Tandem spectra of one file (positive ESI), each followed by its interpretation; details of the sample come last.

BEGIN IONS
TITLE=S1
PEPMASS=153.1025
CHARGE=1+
56.0500 28 C3H6N+ loss of C5H7NO
58.0655 11 C3H8N+ loss of C5H5NO
59.0734 34
70.0656 88 C4H8N+ loss of C4H5NO
84.0113 12
93.0703 48 C7H9+ loss of CH4N2O
96.0806 12 C6H10N+ loss of C2H3NO
102.0222 19
107.0492 45 C7H7O+ loss of CH6N2
109.0763 95 C6H9N2+ loss of C2H4O
109.9584 10
111.0555 28 C5H7N2O+ loss of C3H6
111.0807 73 C7H11O+ loss of CH2N2
112.0064 27
124.0759 24 C7H10NO+ loss of CH3N
125.0713 22 C6H9N2O+ loss of C2H4
126.0551 18
127.0870 12 C6H11N2O+ loss of C2H2
130.0175 43
136.0395 15
136.0760 38 C8H10NO+ loss of NH3
153.1025 999 C8H13N2O+ precursor
END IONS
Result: Composition C8H13N2O+; not identified further. Elutes at 36 s.

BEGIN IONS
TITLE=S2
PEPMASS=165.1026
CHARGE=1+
68.0499 63 C4H6N+ loss of C5H7NO
70.0655 999 C4H8N+ loss of C5H5NO
105.0337 107 C7H5O+ loss of C2H8N2
119.0860 22
120.0811 104 C8H10N+ loss of CH3NO
137.0712 21
142.9677 41
147.0812 20
148.0760 21
165.1023 332 C9H13N2O+ precursor
END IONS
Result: Composition C9H13N2O+; not identified further. Elutes at 36 s.
Candidates for C9H12N2O [M+H]+, with the chance of each: 2-(1H-pyrrol-2-yl)pyrrolidine-1-carbaldehyde, O=CN1CCCC1c1ccc[nH]1, p=21% | pyrrolidin-2-yl(1H-pyrrol-2-yl)methanone, O=C(c1ccc[nH]1)C1CCCN1, p=11% | other, p=68%

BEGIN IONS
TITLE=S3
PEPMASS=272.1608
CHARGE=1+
70.0655 928 C4H8N+
72.0810 351 C4H10N+
74.0968 103 C4H12N+
84.9600 116
86.0965 225 C5H12N+
98.0602 114 C5H8NO+
103.0871 86 C4H11N2O+
112.0757 150 C6H10NO+
115.0869 423 C5H11N2O+
116.0710 999 C5H10NO2+
127.0871 79 C6H11N2O+
129.1024 261 C6H13N2O+
140.0710 175 C7H10NO2+
143.1182 142 C7H15N2O+
152.0706 136 C8H10NO2+
169.1331 176 C9H17N2O+
173.0922 471 C7H13N2O3+ loss of C5H9NO
174.9006 85
181.0978 106 C9H13N2O2+ loss of C3H9NO2
209.0924 170 C10H13N2O3+ loss of C2H9NO
227.1032 558 C10H15N2O4+ loss of C2H7N
248.9010 96
END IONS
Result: Ion C12H22N3O4+, likely [M+H]+ of C12H21N3O4; structure open. Elutes at 37 s.

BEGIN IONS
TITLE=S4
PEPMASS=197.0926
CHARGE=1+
70.0654 323 C4H8N+
84.0809 82 C5H10N+
86.0601 32 C4H8NO+
98.0600 35 C5H8NO+ loss of C4H5NO2
123.0805 61
127.0869 35 C6H11N2O+ loss of C3H2O2
136.0762 74 C8H10NO+ loss of CH3NO2
137.0605 35 C8H9O2+ loss of CH4N2O
137.0708 49 C7H9N2O+ loss of C2H4O2
137.1078 30
139.0763 41 C8H11O2+ loss of CH2N2O
139.0869 63 C7H11N2O+ loss of C2H2O2
151.0870 224 C8H11N2O+ loss of CH2O2
152.0708 39 C8H10NO2+ loss of CH3NO
153.1020 47 C8H13N2O+ loss of CO2
165.1030 35
166.0866 37
169.0969 182 C8H13N2O2+ loss of CO
179.0815 147 C9H11N2O2+ loss of H2O
179.1186 134
180.1016 32
197.0927 999 C9H13N2O3+ precursor
END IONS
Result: Composition C9H13N2O3+; not identified further. Elutes at 37 s.

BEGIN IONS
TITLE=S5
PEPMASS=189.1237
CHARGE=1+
86.0966 999 C5H12N+
111.0806 59 C7H11O+ loss of CH6N2O2
125.0965 76
132.1023 786 C6H14NO2+ loss of C2H3NO
133.1056 27
143.1181 556 C7H15N2O+ loss of CH2O2
153.0913 26
189.1245 26 C8H17N2O3+ precursor
END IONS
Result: Ion C8H17N2O3+, likely [M+H]+ of C8H16N2O3; structure open. Elutes at 38 s.
Candidates for C8H16N2O3 [M+H]+, with the chance of each: Gly-Ile, CCC(C)C(NC(=O)CN)C(=O)O, p=15% | Gly-Leu, CC(C)CC(NC(=O)CN)C(=O)O, p=12% | other, p=73%

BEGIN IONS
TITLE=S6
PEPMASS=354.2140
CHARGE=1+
70.0655 570 C4H8N+
71.0686 25
72.0811 182 C4H10N+
109.8861 23
110.0711 24
115.0868 65 C5H11N2O+
127.0869 462 C6H11N2O+
128.0909 28
129.1025 999 C6H13N2O+
130.1059 36
141.1028 44 C7H13N2O+
155.0816 327 C7H11N2O2+
169.0969 47 C8H13N2O2+
173.0931 25
198.1238 50 C9H16N3O2+
208.1078 83 C10H14N3O2+
209.0927 35
212.1028 44 C9H14N3O3+
226.1190 85 C10H16N3O3+
255.1455 46 C11H19N4O3+ loss of C5H9NO
283.1417 48 C12H19N4O4+ loss of C4H9N
297.1928 33
END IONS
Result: Ion C16H28N5O4+, likely [M+H]+ of C16H27N5O4; structure open. Elutes at 38 s.
Candidates for C16H27N5O4 [M+H]+, with the chance of each: CC(NC(=O)C1CCCN1C(=O)CN)C(=O)NCC(=O)N1CCCC1 (in silico), p=9% | CNC(=O)C1CCCN1C(=O)C(C)NC(=O)C1CCCN1C(=O)CN (in silico), p=3% | other, p=88%

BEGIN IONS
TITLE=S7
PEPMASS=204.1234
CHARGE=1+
70.0656 75
79.0543 27
81.0701 91 C6H9+
84.0807 45
86.0966 101
99.0443 33
109.0651 999 C7H9O+ loss of C2H9NO3
111.0440 55 C6H7O2+ loss of C3H11NO2
112.0764 64
120.0813 84
123.0808 285
126.0554 52
127.0759 53 C7H11O2+ loss of C2H7NO2
132.1023 46
141.0911 124 C8H13O2+ loss of CH5NO2
151.8953 28
158.0814 85 C7H12NO3+ loss of C2H6O
169.0861 669 C9H13O3+ loss of H2O + NH3
170.0893 40
END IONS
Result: Composition C9H18NO4+; not identified further. Elutes at 39 s.

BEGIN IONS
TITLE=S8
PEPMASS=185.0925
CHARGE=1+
70.0654 152 C4H8N+
72.0812 25
84.0809 41 C5H10N+
84.9600 62
86.0966 34
109.0650 45 C7H9O+ loss of CH4N2O2
112.0757 41 C6H10NO+ loss of C2H3NO2
114.9566 53
115.0868 999 C5H11N2O+ loss of C3H2O2
115.9643 32
116.0904 28
116.9722 30
117.9798 38
125.0712 50 C6H9N2O+ loss of C2H4O2
126.0553 23
139.0871 63 C7H11N2O+ loss of CH2O2
140.0712 43 C7H10NO2+ loss of CH3NO
152.0709 21
167.0819 25
168.1019 23
168.1387 25
185.0930 180 C8H13N2O3+ precursor
END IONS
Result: Composition C8H13N2O3+; not identified further. Elutes at 40 s.

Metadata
Organism or sample type: Homo sapiens
Acquired on: Q Exactive
Preparation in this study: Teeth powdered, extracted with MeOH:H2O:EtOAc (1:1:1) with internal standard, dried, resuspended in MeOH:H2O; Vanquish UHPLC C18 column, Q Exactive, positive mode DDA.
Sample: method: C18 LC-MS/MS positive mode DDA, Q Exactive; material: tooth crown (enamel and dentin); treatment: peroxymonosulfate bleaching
Study: phase 3 300 human teeth samples
